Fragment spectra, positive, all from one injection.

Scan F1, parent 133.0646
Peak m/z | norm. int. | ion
53.0391 | 2 | 
79.0544 | 24 | C6H7+ loss of C3H2O
91.0541 | 2 | 
92.9001 | 2 | 
103.0541 | 7 | C8H7+ loss of CH2O
105.0698 | 69 | C8H9+ loss of CO
123.0803 | 21 | 
133.0648 | 100 | C9H9O+ precursor
Annotation?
Composition C9H9O+; not identified further. Likely class: Benzene and substituted derivatives. RT = 6.3 min

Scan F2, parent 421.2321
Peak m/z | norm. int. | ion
66.9008 | 2 | 
104.0247 | 3 | 
119.1167 | 3 | 
128.0676 | 3 | 
135.9691 | 3 | 
146.9816 | 71 | C2H5NaO4P+
151.9025 | 3 | 
179.0154 | 3 | 
203.0434 | 6 | C6H13NaO4P+
221.0544 | 20 | C6H15NaO5P+
321.1436 | 42 | C12H27NaO6P+
323.8290 | 3 | 
323.8682 | 3 | 
358.7106 | 4 | 
421.2317 | 100 | C18H39NaO7P+ precursor
Best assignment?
C18H39NaO7P+; most likely C18H39O7P as [M+Na]+. No structure assigned. Likely class: Organic phosphoric acids and derivatives. RT = 6.5 min.
Structure candidates for C18H39O7P [M+Na]+, most likely first: Tri(butoxyethyl)phosphate, CCCCOCCOP(=O)(OCCOCCCC)OCCOCCCC, p=0.17; other, p=0.83

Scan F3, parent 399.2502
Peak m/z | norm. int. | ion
55.0547 | 38 | C4H7+
57.0703 | 90 | C4H9+ (*CCCC)
59.0496 | 8 | C3H7O+
83.0856 | 38 | C6H11+
98.9842 | 21 | H4O4P+
101.0960 | 55 | C6H13O+ (*CCOCCCC)
124.9997 | 7 | C2H6O4P+
143.0103 | 19 | C2H8O5P+
199.0727 | 100 | C6H16O5P+
299.1611 | 31 | C12H28O6P+ (*OP(=O)(OCCOCCCC)OCCOCCCC)
339.3249 | 8 | 
399.2514 | 4 | C18H40O7P+ precursor
Identity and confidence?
Tri(butoxyethyl)phosphate, CCCCOCCOP(=O)(OCCOCCCC)OCCOCCCC; C18H39O7P, [M+H]+. No standard was run. Likely class: Organic phosphoric acids and derivatives. RT = 6.5 min.
Structure candidates for C18H39O7P [M+H]+, most likely first: Tri(butoxyethyl)phosphate, CCCCOCCOP(=O)(OCCOCCCC)OCCOCCCC, p=0.97; other, p=0.03

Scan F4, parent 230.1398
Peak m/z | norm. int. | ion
70.0480 | 1 | 
82.0212 | 2 | 
82.0651 | 2 | C5H8N+
107.0607 | 3 | C6H7N2+
113.9055 | 2 | 
124.0872 | 12 | C6H10N3+
148.0869 | 14 | C8H10N3+ loss of C4H6N2
172.0866 | 2 | C10H10N3+ loss of C2H6N2
189.1129 | 2 | C10H13N4+ loss of C2H3N
208.0077 | 2 | 
230.1402 | 100 | C12H16N5+ precursor
Best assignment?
Composition C12H16N5+; not identified further. Likely class: Diazines. RT = 7.7 min

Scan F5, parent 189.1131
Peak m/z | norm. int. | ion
87.0362 | 6 | 
107.0604 | 9 | C6H7N2+ loss of C4H6N2
127.9720 | 8 | 
148.0866 | 54 | C8H10N3+ loss of C2H3N
149.0232 | 32 | 
172.0864 | 11 | C10H10N3+ loss of NH3
189.1138 | 100 | C10H13N4+ precursor
Which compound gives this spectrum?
Composition C10H13N4+; not identified further. RT = 7.8 min

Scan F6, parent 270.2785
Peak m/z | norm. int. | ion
50.0223 | 6 | 
57.0272 | 6 | 
57.0703 | 9 | C4H9+
71.0858 | 11 | C5H11+
158.1536 | 25 | C9H20NO+
190.9212 | 7 | 
239.2980 | 8 | 
270.2787 | 100 | C17H36NO+ precursor
Identity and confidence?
C17H36NO+; most likely C17H35NO as [M+H]+. No structure assigned. RT = 7.8 min.
Structure candidates for C17H35NO [M+H]+, most likely first: N,N-bis(2-ethylhexyl)formamide, CCCCC(CC)CN(C=O)CC(CC)CCCC, p=0.28; N,N-dioctylformamide, CCCCCCCCN(C=O)CCCCCCCC, p=0.06; N-octylnonanamide, CCCCCCCCNC(=O)CCCCCCCC, p=0.04; other, p=0.62

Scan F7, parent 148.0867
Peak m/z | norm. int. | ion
66.0341 | 3 | C4H4N+ loss of C4H6N2
77.0105 | 3 | 
83.0758 | 3 | 
93.0698 | 3 | C7H9+ loss of CHN3
105.0333 | 7 | 
107.0604 | 13 | C6H7N2+ loss of C2H3N
121.0759 | 5 | C7H9N2+ loss of HCN
130.0287 | 11 | 
148.0867 | 100 | C8H10N3+ precursor
Identity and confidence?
Composition C8H10N3+; not identified further. RT = 8.1 min

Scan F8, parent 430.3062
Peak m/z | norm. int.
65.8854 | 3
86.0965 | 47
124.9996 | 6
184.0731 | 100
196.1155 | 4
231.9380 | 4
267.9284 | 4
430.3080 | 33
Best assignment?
No confident match or formula. RT = 8.3 min

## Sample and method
Organism or sample type: Homo sapiens
Acquired on: Q Exactive
Treatment: sleep restriction/sleep loss
Material: stool
Extract: ethanol-water (9:1)
Time: visit 1
Method: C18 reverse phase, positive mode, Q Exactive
Data set: ONR Primary - Stool
